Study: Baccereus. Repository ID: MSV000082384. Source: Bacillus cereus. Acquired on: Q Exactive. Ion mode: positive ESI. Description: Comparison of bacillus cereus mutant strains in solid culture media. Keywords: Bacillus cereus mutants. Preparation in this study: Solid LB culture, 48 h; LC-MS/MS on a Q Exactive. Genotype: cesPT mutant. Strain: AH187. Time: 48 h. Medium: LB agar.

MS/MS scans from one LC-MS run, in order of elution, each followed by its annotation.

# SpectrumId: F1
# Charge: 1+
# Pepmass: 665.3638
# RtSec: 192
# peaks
120.081;2 <C8H10N+>
217.133;2 <C13H17N2O+>
229.154;3 <C11H21N2O3+>
296.137;7 <C15H19N3NaO2+>
308.155;2 <C10H22N5O6+>
342.143;9
409.221;3
439.194;30
455.225;7
506.275;8
552.278;51 <C27H39N5NaO6+>
665.363;100 <C33H50N6NaO7+ precursor>
END
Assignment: C33H50N6NaO7+; most likely C33H50N6O7 as [M+Na]+. No structure assigned. Likely class: Polypeptides.

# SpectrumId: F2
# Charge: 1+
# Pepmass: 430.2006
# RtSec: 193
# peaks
174.058;49 <C7H12NO2S+>
183.149;7 <C10H19N2O+>
202.053;8 <C8H12NO3S+>
229.154;100 <C11H21N2O3+>
299.106;18 <C13H19N2O4S+>
END
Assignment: C19H32N3O6S+; most likely C19H31N3O6S as [M+H]+. No structure assigned. Likely class: Carboxylic acids and derivatives.

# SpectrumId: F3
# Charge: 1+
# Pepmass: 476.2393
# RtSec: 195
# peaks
86.096;100 <C5H12N+>
116.070;43 <C5H10NO2+>
120.081;48 <C8H10N+>
220.097;31 <C12H14NO3+>
229.154;14 <C11H21N2O3+>
248.091;37 <C13H14NO4+>
361.177;5 <C19H25N2O5+>
END
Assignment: C24H34N3O7+; most likely C24H33N3O7 as [M+H]+. No structure assigned.
Candidates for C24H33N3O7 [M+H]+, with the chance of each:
  CC(C)CC(NC(=O)C(Cc1ccccc1)NC(=O)CCC(=O)O)C(=O)N1CCCC1C(=O)O (in silico): 0.13
  CCC(C)C(NC(=O)C(Cc1ccccc1)NC(=O)CCC(=O)O)C(=O)N1CCCC1C(=O)O (in silico): 0.10
  other: 0.77

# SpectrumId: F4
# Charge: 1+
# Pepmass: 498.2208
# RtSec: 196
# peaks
138.052;12 <C5H9NNaO2+>
142.063;4 <C8H9NNa+>
168.042;3 <C9H7NNaO+>
188.068;4 <C9H11NNaO2+>
218.925;3
270.101;4
288.084;18 <C13H15NNaO5+>
289.361;4
291.758;3
301.152;29 <C15H22N2NaO3+>
355.161;5 <C18H24N2NaO4+>
398.205;34 <C20H29N3NaO4+>
401.170;24 <C21H25N2O6+ loss of C3H8NNaO>
498.220;100 <C24H33N3NaO7+ precursor>
END
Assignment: C24H33N3NaO7+; most likely C24H33N3O7 as [M+Na]+. No structure assigned. Likely class: Carboxylic acids and derivatives.
Candidates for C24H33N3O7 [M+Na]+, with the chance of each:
  CCC(C)C(NC(=O)C(Cc1ccccc1)NC(=O)CCC(=O)O)C(=O)N1CCCC1C(=O)O (in silico): 0.09
  CC(C)CC(NC(=O)C(Cc1ccccc1)NC(=O)CCC(=O)O)C(=O)N1CCCC1C(=O)O (in silico): 0.08
  other: 0.83

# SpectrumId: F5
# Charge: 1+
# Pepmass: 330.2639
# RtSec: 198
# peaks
84.081;5 <C5H10N+>
234.221;100 <C16H28N+ loss of C2H8O4>
276.232;48 <C18H30NO+ loss of 3 H2O>
294.243;24 <C18H32NO2+ loss of 2 H2O>
END
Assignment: C18H36NO4+; most likely C18H35NO4 as [M+H]+. No structure assigned.

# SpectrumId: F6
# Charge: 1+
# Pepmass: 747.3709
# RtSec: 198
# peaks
86.096;27 <C5H12N+>
116.070;12 <C5H10NO2+>
136.076;11 <C8H10NO+>
233.128;100 <C13H17N2O2+>
261.123;36 <C14H17N2O3+>
279.133;5 <C14H19N2O4+>
372.191;5 <C20H26N3O4+>
376.186;15 <C19H26N3O5+>
469.244;8
END
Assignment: C39H51N6O9+; most likely C39H50N6O9 as [M+H]+. No structure assigned. Likely class: Polypeptides.
Candidates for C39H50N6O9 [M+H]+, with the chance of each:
  CC(C)CC(NC(=O)C(Cc1ccccc1)NC(=O)C1CCC(=O)N1)C(=O)N1CCCC1C(=O)NC(Cc1ccc(O)cc1)C(=O)N1CCCC1C(=O)O (in silico): 0.18
  other: 0.82

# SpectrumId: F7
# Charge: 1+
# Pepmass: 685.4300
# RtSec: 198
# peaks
86.096;38 <C5H12N+>
120.081;11 <C8H10N+>
183.149;100 <C10H19N2O+>
211.144;74 <C11H19N2O2+>
217.133;41 <C13H17N2O+>
231.171;18 <C11H23N2O3+>
245.128;43 <C14H17N2O2+>
324.228;24 <C17H30N3O3+>
342.181;15 <C19H24N3O3+>
441.307;24 <C22H41N4O5+>
455.264;11 <C25H35N4O4+>
568.351;7
685.426;9 <C36H57N6O7+ precursor>
END
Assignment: C36H57N6O7+; most likely C36H56N6O7 as [M+H]+. No structure assigned. Likely class: Polypeptides.
Candidates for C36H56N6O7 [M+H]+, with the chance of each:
  CCC(C)C(NC(=O)C(NC(=O)C1CCCN1C(=O)C(Cc1ccccc1)NC(=O)C1CCCN1)C(C)CC)C(=O)NC(C(=O)O)C(C)C: 0.30
  other: 0.70

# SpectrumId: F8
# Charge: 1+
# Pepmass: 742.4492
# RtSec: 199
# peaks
86.096;33 <C5H12N+>
120.081;15 <C8H10N+>
127.086;37 <C6H11N2O+>
155.081;45 <C7H11N2O2+>
183.149;100 <C10H19N2O+>
195.149;8 <C11H19N2O+>
199.180;5 <C11H23N2O+>
211.144;77 <C11H19N2O2+>
217.133;17 <C13H17N2O+>
223.144;10 <C12H19N2O2+>
231.170;22 <C11H23N2O3+>
245.128;10 <C14H17N2O2+>
256.144;4 <C15H18N3O+>
274.154;6 <C15H20N3O2+>
284.139;16 <C16H18N3O2+>
302.149;9 <C16H20N3O3+>
324.227;21 <C17H30N3O3+>
370.212;8 <C21H28N3O3+>
371.207;7
399.203;7
441.307;39 <C22H41N4O5+>
484.292;9
512.286;12 <C27H38N5O5+>
597.377;7
625.370;17 <C33H49N6O6+>
742.449;8 <C38H60N7O8+ precursor>
END
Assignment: C38H60N7O8+; most likely C38H59N7O8 as [M+H]+. No structure assigned. Likely class: Polypeptides.
Candidates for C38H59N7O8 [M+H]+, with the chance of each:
  CCC(C)C(NC(=O)C(NC(=O)C1CCCN1C(=O)C(Cc1ccccc1)NC(=O)C1CCCN1C(=O)CN)C(C)CC)C(=O)NC(C(=O)O)C(C)C: 0.48
  CCC(C)C(NC(=O)C1CCCN1C(=O)C(Cc1ccccc1)NC(=O)C1CCCN1C(=O)CN)C(=O)NC(CC(C)C)C(=O)NC(C(=O)O)C(C)C: 0.12
  other: 0.40

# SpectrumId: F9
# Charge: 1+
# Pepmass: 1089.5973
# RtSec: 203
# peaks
86.097;5 <C5H12N+>
120.081;13 <C8H10N+>
127.086;16 <C6H11N2O+>
136.076;17 <C8H10NO+>
155.082;35 <C7H11N2O2+>
173.128;29 <C8H17N2O2+>
183.149;11 <C10H19N2O+>
201.123;47 <C9H17N2O3+>
211.108;10 <C10H15N2O3+>
217.133;24 <C13H17N2O+>
229.155;100 <C11H21N2O3+>
233.128;15 <C13H17N2O2+>
245.129;11 <C14H17N2O2+>
252.134;6 <C12H18N3O3+>
255.168;4 <C9H19N8O+>
261.124;18 <C14H17N2O3+>
263.139;13 <C14H19N2O3+>
286.175;23 <C13H24N3O4+>
300.191;19 <C14H26N3O4+>
303.169;5
337.222;5
383.228;71
627.352;14
END
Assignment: C55H81N10O13+; most likely C55H80N10O13 as [M+H]+. No structure assigned.
Candidates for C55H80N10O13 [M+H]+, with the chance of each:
  CCC(C)C(NC(=O)C1CCCN1C(=O)CNC(=O)C1CCCN1C(=O)C(Cc1ccccc1)NC(=O)C1CCCN1C(=O)C(Cc1ccc(O)cc1)NC(=O)C(NC(=O)C(CC(C)C)NC(=O)C(N)CO)C(C)C)C(=O)O: 0.49
  other: 0.51

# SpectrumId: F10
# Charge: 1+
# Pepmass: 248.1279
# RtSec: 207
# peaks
85.101;6 <C6H13+>
103.054;4 <C8H7+>
110.060;5 <C6H8NO+>
111.044;4 <C6H7O2+>
113.096;16 <C7H13O+>
120.081;17 <C8H10N+>
129.054;5 <C6H9O3+>
131.049;13 <C9H7O+>
135.117;7 <C10H15+>
143.086;4 <C11H11+>
144.081;23 <C10H10N+>
149.060;4 <C9H9O2+ loss of C5H9NO>
149.133;5 <C11H17+ loss of C3HNO3>
153.127;20
154.829;4
160.112;71 <C11H14N+ loss of C3H4O3>
171.138;4
184.112;13 <C13H14N+ loss of CH2O2 + H2O>
195.136;7
202.123;81 <C13H16NO+ loss of CH2O2>
206.117;56 <C12H16NO2+ loss of C2H2O>
213.149;63
248.127;100 <C14H18NO3+ precursor>
END
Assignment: C14H18NO3+; most likely C14H17NO3 as [M+H]+. No structure assigned. Likely class: Carboxylic acids and derivatives.
Candidates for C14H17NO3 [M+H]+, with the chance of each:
  2-(4-oxopent-2-en-2-ylamino)-3-phenylpropanoic acid, CC(=O)C=C(C)NC(Cc1ccccc1)C(=O)O: 0.44
  other: 0.56

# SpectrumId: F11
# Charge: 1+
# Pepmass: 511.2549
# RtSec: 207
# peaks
130.065;16 <C9H8N+>
227.118;79 <C14H15N2O+>
229.154;12 <C11H21N2O3+>
255.112;100 <C15H15N2O2+>
283.107;34 <C16H15N2O3+>
380.160;5 <C21H22N3O4+>
END
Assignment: C27H35N4O6+; most likely C27H34N4O6 as [M+H]+. No structure assigned.

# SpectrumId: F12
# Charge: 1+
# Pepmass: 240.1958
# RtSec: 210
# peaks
97.065;12 <C6H9O+>
180.174;100 <C12H22N+ loss of C2H4O2>
181.159;6 <C12H21O+ loss of C2H5NO>
222.185;24 <C14H24NO+ loss of H2O>
END
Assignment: C14H26NO2+; most likely C14H25NO2 as [M+H]+. No structure assigned.
Candidates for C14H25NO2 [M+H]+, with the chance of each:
  N-[(2R,3S,8Z)-3-hydroxydodeca-8,11-dien-2-yl]acetamide, C=CCC=CCCCCC(O)C(C)NC(C)=O: 0.11
  other: 0.89

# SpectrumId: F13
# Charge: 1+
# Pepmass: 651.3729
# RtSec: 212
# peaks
130.050;6 <C5H8NO3+>
147.076;26 <C5H11N2O3+>
227.102;5 <C10H15N2O4+>
244.129;100 <C10H18N3O4+>
309.180;14 <C16H25N2O4+>
END
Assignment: The ion is C31H51N6O9+.

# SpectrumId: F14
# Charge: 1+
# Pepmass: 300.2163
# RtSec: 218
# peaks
100.076;11 <C5H10NO+>
128.070;100 <C6H10NO2+>
142.086;24 <C7H12NO2+>
188.091;51 <C8H14NO4+>
254.211;14 <C15H28NO2+ loss of CH2O2>
300.216;47 <C16H30NO4+ precursor>
END
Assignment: C16H30NO4+; most likely C16H29NO4 as [M+H]+. No structure assigned. Likely class: Carboxylic acids and derivatives.
Candidates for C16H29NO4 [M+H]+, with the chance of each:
  4-(2-ethylhexoxy)-4-oxo-2-pyrrolidin-1-ylbutanoic acid, CCCCC(CC)COC(=O)CC(C(=O)O)N1CCCC1: 0.22
  CCCCC(CC)COC(=O)CCN1CCCC1C(=O)O (in silico): 0.08
  other: 0.70

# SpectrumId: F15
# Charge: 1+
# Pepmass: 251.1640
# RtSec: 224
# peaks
81.070;12 <C6H9+>
83.086;7 <C6H11+>
91.912;6
93.070;6 <C7H9+>
95.085;24 <C7H11+>
105.070;5 <C8H9+>
107.086;23 <C8H11+>
109.065;5 <C7H9O+>
109.101;7 <C8H13+>
111.007;19 <C5H3O3+>
113.096;7 <C7H13O+>
119.085;13 <C9H11+>
121.101;12 <C9H13+>
125.096;19 <C8H13O+>
127.039;16 <C6H7O3+>
133.101;6 <C10H13+>
135.116;14 <C10H15+>
139.039;33 <C7H7O3+>
139.111;22 <C9H15O+>
147.117;7 <C11H15+>
149.132;14 <C11H17+>
153.091;5 <C9H13O2+ loss of C6H10O>
159.117;6 <C12H15+ loss of C3H8O3>
167.070;5 <C9H11O3+ loss of C6H12>
173.132;13 <C13H17+ loss of C2H6O3>
175.148;50 <C13H19+ loss of C2H4O3>
177.127;6 <C12H17O+ loss of C3H6O2>
181.085;7 <C10H13O3+ loss of C5H10>
191.142;12 <C13H19O+ loss of C2H4O2>
195.101;11 <C11H15O3+ loss of C4H8>
209.117;6 <C12H17O3+ loss of C3H6>
209.153;18 <C13H21O2+ loss of C2H2O>
215.179;11
233.168;5
233.189;36
251.164;100 <C15H23O3+ precursor>
END
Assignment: The ion is C15H23O3+.
Candidates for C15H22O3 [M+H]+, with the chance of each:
  6-dec-9-enyl-4-hydroxypyran-2-one, C=CCCCCCCCCc1cc(O)cc(=O)o1: 0.19
  other: 0.81

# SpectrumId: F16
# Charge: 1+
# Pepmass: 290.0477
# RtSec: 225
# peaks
160.040;5 <C9H6NO2+>
210.055;6 <C13H8NO2+ loss of CH4O2S>
216.012;11 <C11H6NO2S+ loss of C3H6O2>
227.016;8 <C13H7O2S+ loss of CH5NO2>
244.042;100 <C13H10NO2S+ loss of CH2O2>
290.047;78 <C14H12NO4S+ precursor>
END
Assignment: C14H12NO4S+; most likely C14H11NO4S as [M+H]+. No structure assigned.

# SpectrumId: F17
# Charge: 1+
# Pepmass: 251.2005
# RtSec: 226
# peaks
81.070;2 <C6H9+>
95.085;11 <C7H11+>
97.065;3 <C6H9O+>
107.085;5 <C8H11+>
109.065;4 <C7H9O+>
109.101;7 <C8H13+>
113.096;9 <C7H13O+>
119.085;6 <C9H11+>
121.101;5 <C9H13+>
123.080;1 <C8H11O+>
125.096;7 <C8H13O+>
133.101;4 <C10H13+>
135.116;7 <C10H15+>
137.096;2 <C9H13O+>
139.112;12 <C9H15O+>
149.133;1 <C11H17+>
153.127;2 <C10H17O+ loss of C6H10O>
159.117;5
163.112;2 <C11H15O+ loss of C5H12O>
173.132;4 <C13H17+ loss of C3H10O2>
175.148;33 <C13H19+ loss of C3H8O2>
177.127;5 <C12H17O+ loss of C4H10O>
191.179;3 <C14H23+ loss of C2H4O2>
193.159;1 <C13H21O+ loss of C3H6O>
215.179;9 <C16H23+ loss of 2 H2O>
233.189;20 <C16H25O+ loss of H2O>
251.200;100 <C16H27O2+ precursor>
END
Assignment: C16H27O2+; most likely C16H26O2 as [M+H]+. No structure assigned.

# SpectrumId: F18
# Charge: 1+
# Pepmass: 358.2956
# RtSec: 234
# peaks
84.081;5 <C5H10N+>
86.060;6 <C4H8NO+>
97.065;4 <C6H9O+>
262.252;100 <C18H32N+ loss of C2H8O4>
304.263;49 <C20H34NO+ loss of 3 H2O>
322.273;23 <C20H36NO2+ loss of 2 H2O>
END
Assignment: The ion is C20H40NO4+.
